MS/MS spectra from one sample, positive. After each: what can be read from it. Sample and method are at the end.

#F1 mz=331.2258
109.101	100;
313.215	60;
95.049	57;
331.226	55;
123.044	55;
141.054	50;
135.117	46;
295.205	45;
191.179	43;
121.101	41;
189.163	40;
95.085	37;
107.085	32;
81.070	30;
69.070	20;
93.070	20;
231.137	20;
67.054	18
Composition C21H31O3+; not identified further. Class: Prenol lipids. It comes off at 6.1 min.
Assigned peaks: 331.226 C21H31O3+ (precursor); 313.215 C21H29O2+ loss of H2O; 295.205 C21H27O+ loss of 2 H2O; 231.137 C15H19O2+; 191.179 C14H23+; 189.163 C14H21+; 141.054 C7H9O3+; 135.117 C10H15+; 123.044 C7H7O2+; 109.101 C8H13+; 107.085 C8H11+; 95.085 C7H11+; 95.049 C6H7O+; 93.070 C7H9+; 81.070 C6H9+; 69.070 C5H9+; 67.054 C5H7+

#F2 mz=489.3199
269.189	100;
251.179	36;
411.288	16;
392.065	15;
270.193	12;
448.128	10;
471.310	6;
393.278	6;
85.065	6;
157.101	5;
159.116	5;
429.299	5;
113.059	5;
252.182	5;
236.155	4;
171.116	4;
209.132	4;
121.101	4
Composition C29H45O6+; not identified further. Class: Steroids and steroid derivatives. It comes off at 6.2 min.
Assigned peaks: 471.310 C29H43O5+ loss of H2O; 429.299 C27H41O4+ loss of C2H4O2; 411.288 C27H39O3+ loss of C2H6O3; 393.278 C27H37O2+ loss of C2H8O4; 269.189 C19H25O+; 251.179 C19H23+; 171.116 C13H15+; 159.116 C12H15+; 157.101 C12H13+; 113.059 C6H9O2+; 85.065 C5H9O+

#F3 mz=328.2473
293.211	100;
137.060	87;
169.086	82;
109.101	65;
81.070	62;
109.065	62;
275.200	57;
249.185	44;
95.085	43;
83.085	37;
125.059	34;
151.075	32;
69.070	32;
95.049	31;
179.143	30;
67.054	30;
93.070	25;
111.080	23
Composition C18H34NO4+; not identified further. It comes off at 6.3 min.
Assigned peaks: 293.211 C18H29O3+ loss of H2O + NH3; 275.200 C18H27O2+ loss of 2 H2O + NH3; 249.185 C16H25O2+ loss of C2H9NO2; 179.143 C12H19O+; 169.086 C9H13O3+; 151.075 C9H11O2+; 137.060 C8H9O2+; 125.059 C7H9O2+; 111.080 C7H11O+; 109.101 C8H13+; 109.065 C7H9O+; 95.085 C7H11+; 95.049 C6H7O+; 93.070 C7H9+; 83.085 C6H11+; 81.070 C6H9+; 69.070 C5H9+; 67.054 C5H7+

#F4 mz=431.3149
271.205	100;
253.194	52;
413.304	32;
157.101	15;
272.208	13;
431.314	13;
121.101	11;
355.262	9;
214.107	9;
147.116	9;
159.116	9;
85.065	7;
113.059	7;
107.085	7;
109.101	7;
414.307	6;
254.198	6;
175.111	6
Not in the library, but it fragments like diosgenin (CC1CCC2(OC1)OC1CC3C4CC=C5CC(O)CCC5(C)C4CCC3(C)C1C2C) offset by +15.9949 = +O. Formula C27H42O4, [M+H]+. Most simply an extra oxygen (hydroxylated or oxidized form), position undetermined. The link is tentative. It comes off at 6.3 min.
Assigned peaks: 431.314 C27H43O4+ (precursor); 271.205 C19H27O+; 253.194 C19H25+; 175.111 C12H15O+; 159.116 C12H15+; 157.101 C12H13+; 147.116 C11H15+; 109.101 C8H13+; 107.085 C8H11+

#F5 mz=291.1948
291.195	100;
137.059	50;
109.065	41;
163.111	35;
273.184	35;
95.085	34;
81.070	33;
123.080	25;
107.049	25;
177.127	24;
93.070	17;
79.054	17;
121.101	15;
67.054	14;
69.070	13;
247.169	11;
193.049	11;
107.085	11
Composition C18H27O3+; not identified further. It comes off at 6.0 min.
Assigned peaks: 291.195 C18H27O3+ (precursor); 273.184 C18H25O2+ loss of H2O; 247.169 C16H23O2+ loss of C2H4O; 177.127 C12H17O+; 163.111 C11H15O+; 137.059 C8H9O2+; 123.080 C8H11O+; 109.065 C7H9O+; 107.085 C8H11+; 107.049 C7H7O+; 95.085 C7H11+; 93.070 C7H9+; 81.070 C6H9+; 79.054 C6H7+; 69.070 C5H9+; 67.054 C5H7+

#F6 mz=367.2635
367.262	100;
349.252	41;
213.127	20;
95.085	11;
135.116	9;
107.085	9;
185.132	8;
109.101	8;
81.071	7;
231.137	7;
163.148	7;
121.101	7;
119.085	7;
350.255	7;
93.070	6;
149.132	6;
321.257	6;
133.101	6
Composition C25H35O2+; not identified further. Class: Prenol lipids. It comes off at 6.3 min.
Assigned peaks: 367.262 C25H35O2+ (precursor); 349.252 C25H33O+ loss of H2O; 321.257 C24H33+ loss of CH2O2; 231.137 C15H19O2+; 213.127 C15H17O+; 185.132 C14H17+; 163.148 C12H19+; 149.132 C11H17+; 135.116 C10H15+; 133.101 C10H13+; 119.085 C9H11+; 109.101 C8H13+; 107.085 C8H11+; 95.085 C7H11+; 93.070 C7H9+; 81.071 C6H9+

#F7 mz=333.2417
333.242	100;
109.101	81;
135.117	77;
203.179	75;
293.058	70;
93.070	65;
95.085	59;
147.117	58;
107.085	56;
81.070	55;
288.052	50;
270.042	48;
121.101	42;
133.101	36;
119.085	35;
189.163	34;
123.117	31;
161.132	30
Composition C21H33O3+; not identified further. It comes off at 6.0 min.
Assigned peaks: 333.242 C21H33O3+ (precursor); 203.179 C15H23+; 189.163 C14H21+; 161.132 C12H17+; 147.117 C11H15+; 135.117 C10H15+; 133.101 C10H13+; 123.117 C9H15+; 119.085 C9H11+; 109.101 C8H13+; 107.085 C8H11+; 95.085 C7H11+; 93.070 C7H9+; 81.070 C6H9+

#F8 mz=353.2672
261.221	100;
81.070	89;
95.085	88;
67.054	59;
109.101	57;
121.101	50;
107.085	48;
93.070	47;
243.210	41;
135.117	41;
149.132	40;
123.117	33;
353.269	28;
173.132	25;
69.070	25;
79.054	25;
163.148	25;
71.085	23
Lipid MG 18:3 (C21H36O4, [M+H]+); chains and positions are not fixed. It comes off at 6.2 min.
Assigned peaks: 353.269 C21H37O4+ (precursor); 261.221 C18H29O+ loss of C3H8O3; 243.210 C18H27+; 173.132 C13H17+; 163.148 C12H19+; 149.132 C11H17+; 135.117 C10H15+; 123.117 C9H15+; 109.101 C8H13+; 107.085 C8H11+; 95.085 C7H11+; 93.070 C7H9+; 81.070 C6H9+; 79.054 C6H7+; 71.085 C5H11+; 69.070 C5H9+; 67.054 C5H7+

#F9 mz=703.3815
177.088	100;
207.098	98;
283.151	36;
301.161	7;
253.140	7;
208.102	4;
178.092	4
No confident match or formula. It comes off at 5.9 min.

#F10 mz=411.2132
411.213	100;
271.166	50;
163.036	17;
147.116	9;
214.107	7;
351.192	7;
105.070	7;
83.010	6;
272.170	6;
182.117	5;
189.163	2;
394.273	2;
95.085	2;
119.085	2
C23H32NaO5+; most likely C23H32O5 as [M+Na]+. No structure assigned. It comes off at 6.3 min.
Assigned peaks: 411.213 C23H32NaO5+ (precursor); 351.192 C21H28NaO3+ loss of C2H4O2; 271.166 C16H24NaO2+; 163.036 C7H8NaO3+; 147.116 C11H15+; 105.070 C8H9+; 83.010 C2H4NaO2+
Ranked candidates for C23H32O5 [M+Na]+: Tricycloalternarene b, CC(=O)OCC(C)=CCCC(C)C1=CCC2(C)OC3=C(CC12)C(=O)C(O)CC3 0.11; none of these 0.89

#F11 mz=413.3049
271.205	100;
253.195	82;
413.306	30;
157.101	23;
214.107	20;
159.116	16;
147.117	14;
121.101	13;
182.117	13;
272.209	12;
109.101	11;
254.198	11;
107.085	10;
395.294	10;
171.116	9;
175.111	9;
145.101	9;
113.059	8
Composition C27H41O3+; not identified further. Class: Steroids and steroid derivatives. It comes off at 6.3 min.
Assigned peaks: 413.306 C27H41O3+ (precursor); 395.294 C27H39O2+ loss of H2O; 271.205 C19H27O+; 253.195 C19H25+; 175.111 C12H15O+; 171.116 C13H15+; 159.116 C12H15+; 157.101 C12H13+; 147.117 C11H15+; 145.101 C11H13+; 113.059 C6H9O2+; 109.101 C8H13+; 107.085 C8H11+

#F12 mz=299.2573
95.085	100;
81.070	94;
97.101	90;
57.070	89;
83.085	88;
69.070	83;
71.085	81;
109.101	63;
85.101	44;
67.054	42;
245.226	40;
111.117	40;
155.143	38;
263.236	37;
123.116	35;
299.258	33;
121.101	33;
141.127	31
Composition C18H35O3+; not identified further. Class: Fatty Acyls. It comes off at 6.1 min.
Assigned peaks: 299.258 C18H35O3+ (precursor); 263.236 C18H31O+ loss of 2 H2O; 245.226 C18H29+ loss of 3 H2O; 155.143 C10H19O+; 141.127 C9H17O+; 123.116 C9H15+; 111.117 C8H15+; 109.101 C8H13+; 97.101 C7H13+; 95.085 C7H11+; 85.101 C6H13+; 83.085 C6H11+; 81.070 C6H9+; 71.085 C5H11+; 69.070 C5H9+; 67.054 C5H7+; 57.070 C4H9+

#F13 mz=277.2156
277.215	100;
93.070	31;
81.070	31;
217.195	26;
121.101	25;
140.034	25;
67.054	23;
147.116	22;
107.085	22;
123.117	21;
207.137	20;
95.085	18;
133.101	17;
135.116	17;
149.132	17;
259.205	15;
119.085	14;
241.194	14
Composition C18H29O2+; not identified further. Class: Fatty Acyls. It comes off at 6.1 min.
Assigned peaks: 277.215 C18H29O2+ (precursor); 259.205 C18H27O+ loss of H2O; 241.194 C18H25+ loss of 2 H2O; 217.195 C16H25+ loss of C2H4O2; 207.137 C13H19O2+ loss of C5H10; 149.132 C11H17+; 147.116 C11H15+; 135.116 C10H15+; 133.101 C10H13+; 123.117 C9H15+; 119.085 C9H11+; 107.085 C8H11+; 95.085 C7H11+; 93.070 C7H9+; 81.070 C6H9+; 67.054 C5H7+

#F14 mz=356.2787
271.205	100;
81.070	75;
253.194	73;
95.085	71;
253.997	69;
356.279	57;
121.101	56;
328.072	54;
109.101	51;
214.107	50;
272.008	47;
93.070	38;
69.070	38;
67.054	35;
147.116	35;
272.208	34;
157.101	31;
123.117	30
Composition C20H38NO4+; not identified further. It comes off at 6.3 min.
Assigned peaks: 356.279 C20H38NO4+ (precursor); 271.205 C19H27O+ loss of CH11NO3; 253.194 C19H25+; 214.107 C10H16NO4+; 157.101 C12H13+; 147.116 C11H15+; 123.117 C9H15+; 109.101 C8H13+; 95.085 C7H11+; 93.070 C7H9+; 81.070 C6H9+; 69.070 C5H9+; 67.054 C5H7+

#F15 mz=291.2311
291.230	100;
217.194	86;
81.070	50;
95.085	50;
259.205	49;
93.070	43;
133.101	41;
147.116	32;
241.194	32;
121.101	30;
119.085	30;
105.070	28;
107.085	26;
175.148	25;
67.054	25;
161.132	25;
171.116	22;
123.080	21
Composition C19H31O2+; not identified further. It comes off at 6.1 min.
Assigned peaks: 291.230 C19H31O2+ (precursor); 259.205 C18H27O+ loss of CH4O; 241.194 C18H25+ loss of CH6O2; 217.194 C16H25+ loss of C3H6O2; 175.148 C13H19+; 161.132 C12H17+; 147.116 C11H15+; 133.101 C10H13+; 123.080 C8H11O+; 119.085 C9H11+; 107.085 C8H11+; 105.070 C8H9+; 95.085 C7H11+; 93.070 C7H9+; 81.070 C6H9+; 67.054 C5H7+

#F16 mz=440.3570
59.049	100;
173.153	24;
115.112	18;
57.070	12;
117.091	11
C22H50NO7+; most likely C22H46O7 as [M+NH4]+. No structure assigned. Class: Organooxygen compounds. It comes off at 6.2 min.
Assigned peaks: 173.153 C10H21O2+; 117.091 C6H13O2+; 115.112 C7H15O+; 59.049 C3H7O+; 57.070 C4H9+
Ranked candidates for C22H46O7 [M+NH4]+: CCCCOCC(C)OCC(C)OCC(C)OCC(C)OCC(C)OCC(C)O 0.29; CCCCOC(C)COC(C)COC(C)COC(C)COC(C)COC(C)CO 0.18; CC(C)COC(C)COC(C)COC(C)COC(C)COC(C)COC(C)CO 0.04; none of these 0.49

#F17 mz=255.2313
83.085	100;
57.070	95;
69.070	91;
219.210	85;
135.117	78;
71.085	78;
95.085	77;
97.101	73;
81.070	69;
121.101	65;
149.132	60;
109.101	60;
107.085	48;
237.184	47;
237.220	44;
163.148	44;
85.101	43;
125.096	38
Composition C16H31O2+; not identified further. Class: Fatty Acyls. It comes off at 6.3 min.
Assigned peaks: 237.220 C16H29O+ loss of H2O; 219.210 C16H27+ loss of 2 H2O; 135.117 C10H15+; 125.096 C8H13O+; 109.101 C8H13+; 107.085 C8H11+; 97.101 C7H13+; 95.085 C7H11+; 85.101 C6H13+; 83.085 C6H11+; 81.070 C6H9+; 71.085 C5H11+; 69.070 C5H9+; 57.070 C4H9+

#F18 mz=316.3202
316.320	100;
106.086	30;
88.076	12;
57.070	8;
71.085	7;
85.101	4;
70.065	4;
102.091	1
Composition C19H42NO2+; not identified further. It comes off at 6.1 min.
Assigned peaks: 316.320 C19H42NO2+ (precursor); 85.101 C6H13+; 71.085 C5H11+; 57.070 C4H9+

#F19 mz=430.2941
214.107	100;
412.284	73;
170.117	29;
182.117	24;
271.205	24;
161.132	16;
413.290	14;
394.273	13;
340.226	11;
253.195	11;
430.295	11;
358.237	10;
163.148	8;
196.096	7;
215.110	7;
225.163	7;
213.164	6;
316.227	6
C26H39NO4, [M+H]+, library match (level 2). SMILES CCC(C)c1c(O)c(C(=O)C2C3C(C)CC(C)CC3C=CC2C2(C)OC2C)c(O)n1C. It comes off at 5.9 min.
Assigned peaks: 430.295 C26H40NO4+ (precursor); 412.284 C26H38NO3+ loss of H2O; 394.273 C26H36NO2+ loss of 2 H2O; 358.237 C22H32NO3+ (*C1C=CC2CC(C)CC(C)C2C1C(=O)c1c(O)c(C(C)CC)n(C)c1O); 340.226 C22H30NO2+ loss of C4H10O2; 316.227 C20H30NO2+; 225.163 C17H21+; 214.107 C10H16NO4+; 213.164 C16H21+; 196.096 C10H14NO3+ (*C(=O)c1c(O)c(C(C)CC)n(C)c1O); 182.117 C10H16NO2+; 170.117 C9H16NO2+ (*c1c(O)c(C(C)CC)n(C)c1O); 163.148 C12H19+; 161.132 C12H17+

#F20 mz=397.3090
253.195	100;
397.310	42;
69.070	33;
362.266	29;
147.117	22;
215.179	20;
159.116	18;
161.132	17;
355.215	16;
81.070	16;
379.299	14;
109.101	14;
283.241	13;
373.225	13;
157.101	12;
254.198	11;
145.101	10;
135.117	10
Composition C27H41O2+; not identified further. It comes off at 6.2 min.
Assigned peaks: 397.310 C27H41O2+ (precursor); 379.299 C27H39O+ loss of H2O; 283.241 C21H31+; 253.195 C19H25+; 215.179 C16H23+; 161.132 C12H17+; 159.116 C12H15+; 157.101 C12H13+; 147.117 C11H15+; 145.101 C11H13+; 135.117 C10H15+; 109.101 C8H13+; 81.070 C6H9+; 69.070 C5H9+

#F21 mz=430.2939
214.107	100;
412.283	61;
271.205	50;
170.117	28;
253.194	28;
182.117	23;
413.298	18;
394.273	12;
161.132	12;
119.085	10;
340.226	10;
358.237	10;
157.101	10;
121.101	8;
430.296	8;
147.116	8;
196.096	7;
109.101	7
C26H39NO4, [M+H]+: CCC(C)c1c(O)c(C(=O)C2C3C(C)CC(C)CC3C=CC2C2(C)OC2C)c(O)n1C or an isomer (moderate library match). It comes off at 6.4 min.
Assigned peaks: 430.296 C26H40NO4+ (precursor); 412.283 C26H38NO3+ loss of H2O; 394.273 C26H36NO2+ loss of 2 H2O; 358.237 C22H32NO3+ loss of C4H8O; 340.226 C22H30NO2+ loss of C4H10O2; 214.107 C10H16NO4+; 196.096 C10H14NO3+; 182.117 C10H16NO2+; 170.117 C9H16NO2+; 161.132 C12H17+; 147.116 C11H15+; 119.085 C9H11+; 109.101 C8H13+

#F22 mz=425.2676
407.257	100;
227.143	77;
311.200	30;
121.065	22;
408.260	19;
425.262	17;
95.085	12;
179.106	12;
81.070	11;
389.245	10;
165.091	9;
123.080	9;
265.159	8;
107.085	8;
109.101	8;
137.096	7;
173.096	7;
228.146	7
Composition C27H37O4+; not identified further. It comes off at 5.9 min.
Assigned peaks: 407.257 C27H35O3+ loss of H2O; 311.200 C21H27O2+; 265.159 C19H21O+; 227.143 C16H19O+; 179.106 C11H15O2+; 173.096 C12H13O+; 165.091 C10H13O2+; 137.096 C9H13O+; 123.080 C8H11O+; 121.065 C8H9O+; 109.101 C8H13+; 107.085 C8H11+; 95.085 C7H11+; 81.070 C6H9+

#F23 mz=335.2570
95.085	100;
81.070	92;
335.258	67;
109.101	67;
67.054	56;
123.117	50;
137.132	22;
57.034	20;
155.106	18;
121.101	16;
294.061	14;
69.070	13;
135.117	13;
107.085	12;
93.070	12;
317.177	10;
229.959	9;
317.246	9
Composition C21H35O3+; not identified further. It comes off at 6.2 min.
Assigned peaks: 335.258 C21H35O3+ (precursor); 317.246 C21H33O2+ loss of H2O; 155.106 C9H15O2+; 137.132 C10H17+; 135.117 C10H15+; 123.117 C9H15+; 109.101 C8H13+; 107.085 C8H11+; 95.085 C7H11+; 93.070 C7H9+; 81.070 C6H9+; 69.070 C5H9+; 67.054 C5H7+; 57.034 C3H5O+

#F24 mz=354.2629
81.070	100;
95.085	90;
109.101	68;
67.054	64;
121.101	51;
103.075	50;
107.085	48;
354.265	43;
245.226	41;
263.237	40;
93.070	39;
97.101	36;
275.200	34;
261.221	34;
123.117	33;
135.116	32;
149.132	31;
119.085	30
C20H36NO4+; most likely C20H32O4 as [M+NH4]+. No structure assigned. It comes off at 6.0 min.
Assigned peaks: 354.265 C20H36NO4+ (precursor); 275.200 C18H27O2+ loss of C2H9NO2; 263.237 C18H31O+ loss of C2H5NO3; 261.221 C18H29O+ loss of C2H7NO3; 245.226 C18H29+; 149.132 C11H17+; 135.116 C10H15+; 123.117 C9H15+; 119.085 C9H11+; 109.101 C8H13+; 107.085 C8H11+; 103.075 C5H11O2+; 97.101 C7H13+; 95.085 C7H11+; 93.070 C7H9+; 81.070 C6H9+; 67.054 C5H7+

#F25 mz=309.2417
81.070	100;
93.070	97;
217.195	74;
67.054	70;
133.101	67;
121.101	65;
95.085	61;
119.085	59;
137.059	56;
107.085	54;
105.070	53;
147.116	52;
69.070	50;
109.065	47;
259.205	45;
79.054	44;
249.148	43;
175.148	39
Composition C19H33O3+; not identified further. It comes off at 6.1 min.
Assigned peaks: 259.205 C18H27O+ loss of CH6O2; 217.195 C16H25+ loss of C3H8O3; 175.148 C13H19+; 147.116 C11H15+; 137.059 C8H9O2+; 133.101 C10H13+; 119.085 C9H11+; 109.065 C7H9O+; 107.085 C8H11+; 105.070 C8H9+; 95.085 C7H11+; 93.070 C7H9+; 81.070 C6H9+; 79.054 C6H7+; 69.070 C5H9+; 67.054 C5H7+

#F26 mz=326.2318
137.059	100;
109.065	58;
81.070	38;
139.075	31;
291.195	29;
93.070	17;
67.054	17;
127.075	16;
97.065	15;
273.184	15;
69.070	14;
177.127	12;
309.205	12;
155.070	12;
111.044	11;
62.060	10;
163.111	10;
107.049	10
Composition C18H32NO4+; not identified further. It comes off at 6.0 min.
Assigned peaks: 309.205 C18H29O4+ loss of NH3; 291.195 C18H27O3+ loss of H2O + NH3; 273.184 C18H25O2+ loss of 2 H2O + NH3; 177.127 C12H17O+; 163.111 C11H15O+; 155.070 C8H11O3+; 139.075 C8H11O2+; 137.059 C8H9O2+; 127.075 C7H11O2+; 111.044 C6H7O2+; 109.065 C7H9O+; 107.049 C7H7O+; 97.065 C6H9O+; 93.070 C7H9+; 81.070 C6H9+; 69.070 C5H9+; 67.054 C5H7+

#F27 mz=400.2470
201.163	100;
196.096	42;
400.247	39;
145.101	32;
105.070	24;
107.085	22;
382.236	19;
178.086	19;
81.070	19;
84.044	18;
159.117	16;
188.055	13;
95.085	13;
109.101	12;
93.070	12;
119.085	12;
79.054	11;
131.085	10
[M+H]+ of Altersetin (C24H33NO4); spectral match. CC=CC=CC1C=CC2CC(C)CCC2C1(C)C(O)=C1C(=O)C(C(C)O)N=C1O Alternative with the same formula: CC=CC=CC1C=CC2CC(C)CCC2C1(C)C(=O)c1c(O)[nH]c(C(C)O)c1O. Class: Pyrrolines. It comes off at 6.3 min.
Assigned peaks: 400.247 C24H34NO4+ (precursor); 382.236 C24H32NO3+ loss of H2O; 201.163 C15H21+; 196.096 C10H14NO3+; 178.086 C10H12NO2+; 159.117 C12H15+; 145.101 C11H13+; 131.085 C10H11+; 119.085 C9H11+; 109.101 C8H13+; 107.085 C8H11+; 105.070 C8H9+; 95.085 C7H11+; 93.070 C7H9+; 84.044 C4H6NO+; 81.070 C6H9+; 79.054 C6H7+

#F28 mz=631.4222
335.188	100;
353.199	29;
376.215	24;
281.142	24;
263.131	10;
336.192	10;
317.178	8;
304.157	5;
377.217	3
Not annotated. It comes off at 6.4 min.

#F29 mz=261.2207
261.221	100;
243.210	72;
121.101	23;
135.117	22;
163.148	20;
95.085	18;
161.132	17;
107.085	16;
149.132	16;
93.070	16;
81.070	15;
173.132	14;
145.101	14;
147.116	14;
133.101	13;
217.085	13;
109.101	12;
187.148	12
Composition C18H29O+; not identified further. Class: Fatty Acyls. It comes off at 6.3 min.
Assigned peaks: 261.221 C18H29O+ (precursor); 243.210 C18H27+ loss of H2O; 187.148 C14H19+ loss of C4H10O; 173.132 C13H17+ loss of C5H12O; 163.148 C12H19+ loss of C6H10O; 161.132 C12H17+; 149.132 C11H17+; 147.116 C11H15+; 145.101 C11H13+; 135.117 C10H15+; 133.101 C10H13+; 109.101 C8H13+; 107.085 C8H11+; 95.085 C7H11+; 93.070 C7H9+; 81.070 C6H9+

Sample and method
Organism: Alternaria
Acquired on: Q Exactive
Method: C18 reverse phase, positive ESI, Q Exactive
Material: fungal culture extract
Extract: ethyl acetate
Time: 3 weeks
Dataset: Chemical and Genetic Fungal Diversity
Tags: LCMS, ALTERNARIA
